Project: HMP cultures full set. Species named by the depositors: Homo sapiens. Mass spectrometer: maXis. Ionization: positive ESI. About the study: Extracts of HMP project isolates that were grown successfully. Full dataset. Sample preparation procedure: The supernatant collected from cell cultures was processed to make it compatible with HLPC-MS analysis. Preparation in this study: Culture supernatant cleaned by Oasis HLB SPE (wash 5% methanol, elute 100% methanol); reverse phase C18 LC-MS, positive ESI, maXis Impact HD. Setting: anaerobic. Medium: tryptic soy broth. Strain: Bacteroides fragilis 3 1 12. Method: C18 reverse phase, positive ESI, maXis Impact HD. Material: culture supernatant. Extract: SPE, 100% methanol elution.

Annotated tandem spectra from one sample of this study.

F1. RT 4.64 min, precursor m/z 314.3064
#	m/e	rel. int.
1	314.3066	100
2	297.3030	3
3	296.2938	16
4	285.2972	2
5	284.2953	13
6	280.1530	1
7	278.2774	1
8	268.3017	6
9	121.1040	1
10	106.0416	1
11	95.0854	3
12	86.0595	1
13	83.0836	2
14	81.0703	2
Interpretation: Composition C19H40NO2+; not identified further.
Chance of each structure for C19H39NO2 [M+H]+: 2-amino-1-hydroxynonadecan-3-one, CCCCCCCCCCCCCCCCC(=O)C(N)CO 20%; other 80%
Annotated peaks: 81.0703 = C6H9+; 86.0595 = C4H8NO+; 95.0854 = C7H11+; 284.2953 = C18H38NO+; 296.2938 = C19H38NO+; 314.3066 = precursor

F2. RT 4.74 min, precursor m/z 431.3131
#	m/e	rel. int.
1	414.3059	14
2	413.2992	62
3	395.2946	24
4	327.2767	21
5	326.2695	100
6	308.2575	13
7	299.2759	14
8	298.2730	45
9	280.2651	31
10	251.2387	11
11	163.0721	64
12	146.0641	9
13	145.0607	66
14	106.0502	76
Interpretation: Ion C22H43N2O6+, likely [M+H]+ of C22H42N2O6; structure open. Class: Carboxylic acids and derivatives.
Chance of each structure for C22H42N2O6 [M+H]+: N-3-hydroxy-13-methyl-hexadecanoyl glycyl-serine, CC(C)CCCCCCCCCCCC(O)CC(=O)NCC(=O)NC(CO)C(=O)O 46%; CCCCCCCCCCCCCCC(O)CC(=O)NCC(=O)NC(CO)C(=O)O (in silico) 4%; other 50%
Annotated peaks: 106.0502 = C3H8NO3+; 145.0607 = C5H9N2O3+; 163.0721 = C5H11N2O4+; 298.2730 = C18H36NO2+; 308.2575 = C19H34NO2+; 326.2695 = C19H36NO3+; 413.2992 = C22H41N2O5+

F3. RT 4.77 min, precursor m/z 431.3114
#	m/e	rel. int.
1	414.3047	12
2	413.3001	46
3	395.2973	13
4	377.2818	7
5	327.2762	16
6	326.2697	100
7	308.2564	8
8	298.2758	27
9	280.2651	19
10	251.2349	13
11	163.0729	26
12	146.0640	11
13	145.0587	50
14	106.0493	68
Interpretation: Ion C22H43N2O6+, likely [M+H]+ of C22H42N2O6; structure open. Class: Carboxylic acids and derivatives.
Chance of each structure for C22H42N2O6 [M+H]+: N-3-hydroxy-13-methyl-hexadecanoyl glycyl-serine, CC(C)CCCCCCCCCCCC(O)CC(=O)NCC(=O)NC(CO)C(=O)O 46%; CCCCCCCCCCCCCCC(O)CC(=O)NCC(=O)NC(CO)C(=O)O (in silico) 4%; other 50%
Annotated peaks: 106.0493 = C3H8NO3+; 251.2349 = C17H31O+; 308.2564 = C19H34NO2+; 326.2697 = C19H36NO3+; 413.3001 = C22H41N2O5+

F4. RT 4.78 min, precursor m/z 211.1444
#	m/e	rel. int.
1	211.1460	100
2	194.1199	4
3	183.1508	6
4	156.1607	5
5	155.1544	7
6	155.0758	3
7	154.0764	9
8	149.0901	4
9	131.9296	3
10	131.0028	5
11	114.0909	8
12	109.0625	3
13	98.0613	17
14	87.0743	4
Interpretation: Not annotated.

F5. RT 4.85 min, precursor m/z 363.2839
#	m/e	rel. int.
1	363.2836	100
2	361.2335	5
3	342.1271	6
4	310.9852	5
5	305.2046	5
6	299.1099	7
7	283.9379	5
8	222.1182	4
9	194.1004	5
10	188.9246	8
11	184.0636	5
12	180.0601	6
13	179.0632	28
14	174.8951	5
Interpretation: No confident match or formula.

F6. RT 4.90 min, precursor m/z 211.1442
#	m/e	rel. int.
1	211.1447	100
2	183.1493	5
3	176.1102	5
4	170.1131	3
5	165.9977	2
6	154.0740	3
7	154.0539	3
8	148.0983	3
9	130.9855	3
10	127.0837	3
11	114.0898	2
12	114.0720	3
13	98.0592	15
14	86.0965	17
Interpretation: Composition C11H19N2O2+; not identified further. Class: Carboxylic acids and derivatives.
Chance of each structure for C11H18N2O2 [M+H]+: Cyclo(proline-leucine), CC(C)CC1NC(=O)C2CCCN2C1=O 13%; CCCCC1NC(=O)C2CCCN2C1=O 9%; other 78%
Annotated peaks: 86.0965 = C5H12N+; 98.0592 = C5H8NO+; 114.0898 = C6H12NO+; 148.0983 = C9H12N2+•; 154.0740 = C7H10N2O2+•; 183.1493 = C10H19N2O+; 211.1447 = precursor

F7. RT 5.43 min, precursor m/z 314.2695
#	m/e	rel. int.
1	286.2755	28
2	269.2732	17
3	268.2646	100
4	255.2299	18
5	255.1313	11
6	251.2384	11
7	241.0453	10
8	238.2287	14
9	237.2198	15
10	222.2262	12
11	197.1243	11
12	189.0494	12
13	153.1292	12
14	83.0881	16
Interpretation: Composition C18H36NO3+; not identified further.
Chance of each structure for C18H35NO3 [M+H]+: 2-acetamidohexadecanoic acid, CCCCCCCCCCCCCCC(NC(C)=O)C(=O)O 7%; other 93%
Annotated peaks: 237.2198 = C16H29O+; 255.2299 = C16H31O2+; 268.2646 = C17H34NO+; 286.2755 = C17H36NO2+

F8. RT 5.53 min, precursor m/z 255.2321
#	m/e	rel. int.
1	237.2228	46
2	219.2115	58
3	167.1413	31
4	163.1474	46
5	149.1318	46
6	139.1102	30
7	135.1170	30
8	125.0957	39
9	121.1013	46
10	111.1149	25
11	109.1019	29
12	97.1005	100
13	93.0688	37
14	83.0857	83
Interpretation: Composition C16H31O2+; not identified further.
Annotated peaks: 83.0857 = C6H11+; 93.0688 = C7H9+; 97.1005 = C7H13+; 109.1019 = C8H13+; 121.1013 = C9H13+; 125.0957 = C8H13O+; 135.1170 = C10H15+; 139.1102 = C9H15O+; 167.1413 = C11H19O+; 219.2115 = C16H27+

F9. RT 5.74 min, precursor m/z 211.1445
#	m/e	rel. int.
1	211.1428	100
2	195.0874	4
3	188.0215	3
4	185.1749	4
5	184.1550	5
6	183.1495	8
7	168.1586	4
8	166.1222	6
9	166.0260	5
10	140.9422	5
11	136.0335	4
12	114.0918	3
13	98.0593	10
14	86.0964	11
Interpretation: Composition C11H19N2O2+; not identified further. Class: Carboxylic acids and derivatives.
Chance of each structure for C11H18N2O2 [M+H]+: Cyclo(proline-leucine), CC(C)CC1NC(=O)C2CCCN2C1=O 12%; CCCCC1NC(=O)C2CCCN2C1=O 10%; other 78%
Annotated peaks: 86.0964 = C5H12N+; 98.0593 = C5H8NO+; 114.0918 = C6H12NO+; 166.1222 = C10H16NO+; 183.1495 = C10H19N2O+; 211.1428 = precursor

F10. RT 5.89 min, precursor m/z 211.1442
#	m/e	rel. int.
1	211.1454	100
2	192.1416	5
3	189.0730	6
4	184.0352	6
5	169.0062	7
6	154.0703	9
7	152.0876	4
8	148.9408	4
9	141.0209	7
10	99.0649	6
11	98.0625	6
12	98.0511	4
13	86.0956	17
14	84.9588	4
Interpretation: No annotation.

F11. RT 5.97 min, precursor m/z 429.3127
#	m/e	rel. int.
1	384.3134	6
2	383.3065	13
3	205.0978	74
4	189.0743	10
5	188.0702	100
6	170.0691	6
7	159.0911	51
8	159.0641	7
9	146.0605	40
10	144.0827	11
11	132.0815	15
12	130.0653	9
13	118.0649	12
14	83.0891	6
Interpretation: Ion C26H41N2O3+, likely [M+H]+ of C26H40N2O3; structure open.
Chance of each structure for C26H40N2O3 [M+H]+: 3-(1H-indol-3-yl)-2-(pentadecanoylamino)propanoic acid, CCCCCCCCCCCCCCC(=O)NC(Cc1c[nH]c2ccccc12)C(=O)O (in silico) 12%; other 88%
Annotated peaks: 118.0649 = C8H8N+; 130.0653 = C9H8N+; 132.0815 = C9H10N+; 146.0605 = C9H8NO+; 159.0911 = C10H11N2+; 188.0702 = C11H10NO2+; 205.0978 = C11H13N2O2+; 383.3065 = C25H39N2O+

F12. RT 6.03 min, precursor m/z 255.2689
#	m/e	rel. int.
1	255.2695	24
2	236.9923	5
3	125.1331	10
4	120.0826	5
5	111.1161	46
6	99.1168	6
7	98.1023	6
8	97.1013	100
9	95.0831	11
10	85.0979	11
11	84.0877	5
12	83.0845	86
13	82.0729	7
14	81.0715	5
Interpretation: Composition C17H35O+; not identified further.
Annotated peaks: 83.0845 = C6H11+; 97.1013 = C7H13+; 99.1168 = C7H15+; 111.1161 = C8H15+; 125.1331 = C9H17+; 255.2695 = precursor
